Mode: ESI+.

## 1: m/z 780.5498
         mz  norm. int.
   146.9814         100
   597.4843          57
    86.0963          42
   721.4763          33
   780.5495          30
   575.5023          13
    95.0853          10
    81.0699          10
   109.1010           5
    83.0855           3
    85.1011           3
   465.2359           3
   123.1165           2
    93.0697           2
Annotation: Ion C42H80NNaO8P+, likely [M+Na]+ of C42H80NO8P; structure open. Class: Glycerophospholipids. Estimated probability 0.99. Retention 6.7 min.

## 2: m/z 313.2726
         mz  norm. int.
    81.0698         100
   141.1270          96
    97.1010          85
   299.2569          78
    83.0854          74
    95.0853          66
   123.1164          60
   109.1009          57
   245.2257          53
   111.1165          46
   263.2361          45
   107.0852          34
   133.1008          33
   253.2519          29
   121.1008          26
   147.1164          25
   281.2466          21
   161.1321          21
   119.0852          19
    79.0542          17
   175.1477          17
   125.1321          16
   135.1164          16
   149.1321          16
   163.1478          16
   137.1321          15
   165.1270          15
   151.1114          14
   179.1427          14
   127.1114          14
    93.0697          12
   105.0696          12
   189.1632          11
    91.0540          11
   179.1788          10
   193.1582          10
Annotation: Composition C19H37O3+; not identified further. Class: Fatty Acyls. Estimated probability 0.99. Retention 6.6 min.

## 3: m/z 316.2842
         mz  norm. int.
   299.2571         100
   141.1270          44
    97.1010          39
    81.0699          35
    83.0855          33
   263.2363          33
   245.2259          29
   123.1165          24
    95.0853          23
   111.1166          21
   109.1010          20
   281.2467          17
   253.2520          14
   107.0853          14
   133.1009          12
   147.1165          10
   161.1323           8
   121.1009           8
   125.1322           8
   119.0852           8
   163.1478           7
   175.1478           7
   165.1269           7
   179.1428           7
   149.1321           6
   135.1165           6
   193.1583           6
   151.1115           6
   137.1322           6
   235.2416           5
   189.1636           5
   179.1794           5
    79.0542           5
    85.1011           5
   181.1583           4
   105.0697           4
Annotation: Ion C18H38NO3+, likely [M+NH4]+ of C18H34O3; structure open. Estimated probability 0.97. Retention 6.7 min.
Chance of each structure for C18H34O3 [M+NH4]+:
  FA 18:1+1O, CCCCCCCCC1OC1CCCCCCCC(=O)O, p=0.29
  10-Oxooctadecanoic acid, CCCCCCCCC(=O)CCCCCCCCC(=O)O, p=0.25
  9-Oxooctadecanoic acid, CCCCCCCCCC(=O)CCCCCCCC(=O)O, p=0.04
  not listed, p=0.42

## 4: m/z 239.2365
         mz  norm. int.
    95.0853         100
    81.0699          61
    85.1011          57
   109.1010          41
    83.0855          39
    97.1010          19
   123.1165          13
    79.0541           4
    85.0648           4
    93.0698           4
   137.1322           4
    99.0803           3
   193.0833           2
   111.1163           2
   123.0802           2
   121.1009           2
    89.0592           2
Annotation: Composition C16H31O+; not identified further. Estimated probability 1.00. Retention 6.7 min.

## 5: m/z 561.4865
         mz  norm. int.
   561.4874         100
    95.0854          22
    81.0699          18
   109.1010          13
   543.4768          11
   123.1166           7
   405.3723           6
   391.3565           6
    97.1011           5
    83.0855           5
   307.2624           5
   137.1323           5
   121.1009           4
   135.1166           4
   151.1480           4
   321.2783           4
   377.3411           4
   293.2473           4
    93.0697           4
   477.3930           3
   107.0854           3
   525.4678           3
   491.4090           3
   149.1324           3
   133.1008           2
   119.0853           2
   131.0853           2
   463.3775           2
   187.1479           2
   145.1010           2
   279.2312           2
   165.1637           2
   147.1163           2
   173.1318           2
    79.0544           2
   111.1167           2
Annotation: Composition C36H65O4+; not identified further. Estimated probability 1.00. Retention 6.5 min.

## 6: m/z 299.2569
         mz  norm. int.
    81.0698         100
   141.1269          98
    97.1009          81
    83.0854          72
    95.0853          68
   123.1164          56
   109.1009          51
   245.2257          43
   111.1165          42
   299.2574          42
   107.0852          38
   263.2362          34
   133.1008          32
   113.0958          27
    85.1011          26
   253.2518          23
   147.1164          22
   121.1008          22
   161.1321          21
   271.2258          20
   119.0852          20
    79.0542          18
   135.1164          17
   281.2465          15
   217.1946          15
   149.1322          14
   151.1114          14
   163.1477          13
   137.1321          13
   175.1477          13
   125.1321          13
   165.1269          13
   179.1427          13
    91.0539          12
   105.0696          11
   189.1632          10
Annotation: Composition C18H35O3+; not identified further. Estimated probability 1.00. Retention 6.3 min.

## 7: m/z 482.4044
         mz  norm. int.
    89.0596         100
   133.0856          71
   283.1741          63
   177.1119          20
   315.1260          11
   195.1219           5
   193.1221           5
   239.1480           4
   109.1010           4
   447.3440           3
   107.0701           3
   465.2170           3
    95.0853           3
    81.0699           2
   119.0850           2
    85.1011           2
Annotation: Ion C25H56NO7+, likely [M+NH4]+ of C25H52O7; structure open. Estimated probability 0.91. Retention 6.0 min.
Chance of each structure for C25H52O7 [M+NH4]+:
  CCCCCCCCCCCCCOCCOCCOCCOCCOCCOCCO, p=0.28
  CCCCCCCCCCCC(C)OCCOCCOCCOCCOCCOCCO (in silico), p=0.06
  not listed, p=0.66

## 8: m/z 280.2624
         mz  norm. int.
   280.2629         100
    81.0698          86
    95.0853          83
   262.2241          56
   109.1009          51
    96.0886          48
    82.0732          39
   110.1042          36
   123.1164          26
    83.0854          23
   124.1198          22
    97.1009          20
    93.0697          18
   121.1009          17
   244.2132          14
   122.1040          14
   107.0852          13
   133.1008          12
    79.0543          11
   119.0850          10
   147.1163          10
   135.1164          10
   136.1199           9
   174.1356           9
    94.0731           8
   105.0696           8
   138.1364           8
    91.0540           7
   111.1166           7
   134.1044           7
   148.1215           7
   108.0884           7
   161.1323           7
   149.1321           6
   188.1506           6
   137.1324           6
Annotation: Composition C18H34NO+; not identified further. Estimated probability 1.00. Retention 6.3 min.

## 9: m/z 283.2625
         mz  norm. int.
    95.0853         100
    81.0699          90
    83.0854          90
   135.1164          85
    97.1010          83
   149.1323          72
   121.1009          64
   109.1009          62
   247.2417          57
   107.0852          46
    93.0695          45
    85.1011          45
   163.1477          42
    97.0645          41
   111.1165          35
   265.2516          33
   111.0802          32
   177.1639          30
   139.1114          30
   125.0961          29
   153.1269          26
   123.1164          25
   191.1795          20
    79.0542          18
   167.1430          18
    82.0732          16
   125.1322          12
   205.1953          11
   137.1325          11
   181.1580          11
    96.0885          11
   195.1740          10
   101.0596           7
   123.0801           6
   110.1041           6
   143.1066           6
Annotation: Composition C18H35O2+; not identified further. Estimated probability 1.00. Retention 6.2 min.

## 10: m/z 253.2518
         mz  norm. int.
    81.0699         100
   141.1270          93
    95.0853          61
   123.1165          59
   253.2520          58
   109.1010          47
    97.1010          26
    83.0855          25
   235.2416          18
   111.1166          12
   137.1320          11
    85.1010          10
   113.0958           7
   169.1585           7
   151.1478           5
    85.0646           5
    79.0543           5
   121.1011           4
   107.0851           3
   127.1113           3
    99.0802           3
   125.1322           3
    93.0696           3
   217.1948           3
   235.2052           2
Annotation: Composition C17H33O+; not identified further. Estimated probability 1.00. Retention 6.1 min.

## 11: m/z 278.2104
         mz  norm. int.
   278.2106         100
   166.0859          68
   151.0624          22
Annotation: [M+H]+ of C17H27NO2: 2-Ethylhexyl 4-(dimethylamino)benzoate, CCCCC(CC)COC(=O)c1ccc(N(C)C)cc1. Estimated probability 0.93. Retention 6.3 min.
Chance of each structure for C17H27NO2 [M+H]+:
  2-Ethylhexyl 4-(dimethylamino)benzoate, CCCCC(CC)COC(=O)c1ccc(N(C)C)cc1, p=0.93
  not listed, p=0.07

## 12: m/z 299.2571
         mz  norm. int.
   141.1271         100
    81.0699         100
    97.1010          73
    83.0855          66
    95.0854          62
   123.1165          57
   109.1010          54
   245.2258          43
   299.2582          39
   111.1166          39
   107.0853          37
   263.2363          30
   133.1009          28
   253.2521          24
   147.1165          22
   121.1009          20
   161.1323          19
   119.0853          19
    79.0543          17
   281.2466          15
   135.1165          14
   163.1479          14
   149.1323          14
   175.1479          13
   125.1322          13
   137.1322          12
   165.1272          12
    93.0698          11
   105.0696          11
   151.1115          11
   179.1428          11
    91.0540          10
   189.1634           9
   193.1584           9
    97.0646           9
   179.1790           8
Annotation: Composition C18H35O3+; not identified further. Estimated probability 1.00. Retention 6.8 min.

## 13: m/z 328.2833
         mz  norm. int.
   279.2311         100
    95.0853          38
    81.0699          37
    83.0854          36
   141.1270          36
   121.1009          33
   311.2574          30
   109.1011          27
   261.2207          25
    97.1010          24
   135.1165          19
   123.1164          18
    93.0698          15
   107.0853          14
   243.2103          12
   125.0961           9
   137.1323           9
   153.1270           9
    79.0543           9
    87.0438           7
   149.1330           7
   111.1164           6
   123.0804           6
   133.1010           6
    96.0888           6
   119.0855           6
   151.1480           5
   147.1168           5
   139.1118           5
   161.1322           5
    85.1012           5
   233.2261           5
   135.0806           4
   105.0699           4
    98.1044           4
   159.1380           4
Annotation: Unknown. Retention 6.4 min.

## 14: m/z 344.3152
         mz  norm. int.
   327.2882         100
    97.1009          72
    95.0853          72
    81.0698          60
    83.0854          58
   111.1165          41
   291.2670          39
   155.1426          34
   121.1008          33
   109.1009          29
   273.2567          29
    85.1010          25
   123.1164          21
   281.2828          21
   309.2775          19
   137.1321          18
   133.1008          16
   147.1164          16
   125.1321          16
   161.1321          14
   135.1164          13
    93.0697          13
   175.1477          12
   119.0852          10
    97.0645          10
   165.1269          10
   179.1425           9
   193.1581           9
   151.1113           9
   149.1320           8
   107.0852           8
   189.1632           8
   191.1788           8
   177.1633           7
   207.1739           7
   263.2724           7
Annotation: Composition C20H42NO3+; not identified further. Estimated probability 0.99. Retention 6.3 min.

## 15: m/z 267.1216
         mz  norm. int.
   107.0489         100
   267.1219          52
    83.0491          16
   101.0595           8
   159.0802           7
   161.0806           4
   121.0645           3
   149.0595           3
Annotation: Composition C14H19O5+; not identified further. Estimated probability 0.99. Retention 6.4 min.

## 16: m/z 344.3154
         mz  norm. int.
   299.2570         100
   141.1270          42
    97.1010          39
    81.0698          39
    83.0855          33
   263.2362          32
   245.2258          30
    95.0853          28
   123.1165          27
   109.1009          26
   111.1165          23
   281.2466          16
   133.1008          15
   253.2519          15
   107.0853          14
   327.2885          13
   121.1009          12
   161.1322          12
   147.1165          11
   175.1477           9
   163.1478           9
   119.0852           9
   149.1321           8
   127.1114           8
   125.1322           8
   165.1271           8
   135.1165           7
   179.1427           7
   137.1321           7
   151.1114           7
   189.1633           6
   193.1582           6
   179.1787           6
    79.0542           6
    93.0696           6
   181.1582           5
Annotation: Ion C20H42NO3+, likely [M+NH4]+ of C20H38O3; structure open. Estimated probability 0.94. Retention 6.8 min.

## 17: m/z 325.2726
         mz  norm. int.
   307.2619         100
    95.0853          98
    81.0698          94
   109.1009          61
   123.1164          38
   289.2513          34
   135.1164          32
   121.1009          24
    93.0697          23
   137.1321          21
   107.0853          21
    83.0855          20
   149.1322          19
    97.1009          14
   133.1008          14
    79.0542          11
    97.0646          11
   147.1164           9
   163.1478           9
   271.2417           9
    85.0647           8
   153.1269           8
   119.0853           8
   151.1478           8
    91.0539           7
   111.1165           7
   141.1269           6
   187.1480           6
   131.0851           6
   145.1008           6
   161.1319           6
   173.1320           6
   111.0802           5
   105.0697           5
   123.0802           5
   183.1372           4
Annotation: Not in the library, but it fragments like FA 20:2 offset by +15.9949 = +O. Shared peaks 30, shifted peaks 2. Formula C20H36O3, [M+H]+. Likely change: an extra oxygen (hydroxylated or oxidized form). The formula is firmer than the structure. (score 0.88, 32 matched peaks). Retention 6.0 min.

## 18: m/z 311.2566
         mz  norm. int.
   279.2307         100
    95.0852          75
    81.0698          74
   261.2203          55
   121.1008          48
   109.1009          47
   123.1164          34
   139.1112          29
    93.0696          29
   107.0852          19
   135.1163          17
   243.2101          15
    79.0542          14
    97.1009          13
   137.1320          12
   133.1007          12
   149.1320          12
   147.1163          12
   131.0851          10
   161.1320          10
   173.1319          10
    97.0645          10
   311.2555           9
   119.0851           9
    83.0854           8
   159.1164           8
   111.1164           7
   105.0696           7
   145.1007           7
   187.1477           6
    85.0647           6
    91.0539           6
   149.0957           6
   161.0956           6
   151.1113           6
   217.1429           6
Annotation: Composition C19H35O3+; not identified further. Estimated probability 1.00. Retention 6.3 min.

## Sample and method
Organism or sample type: Homo sapiens
Instrument: Q Exactive
Material: tooth powder
Clinical group: no disease reported
Method: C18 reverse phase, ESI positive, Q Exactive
Extract: methanol-water (1:1)
Data set: phase2 1000 teeth
Tags: Teeth, Stains
Accession: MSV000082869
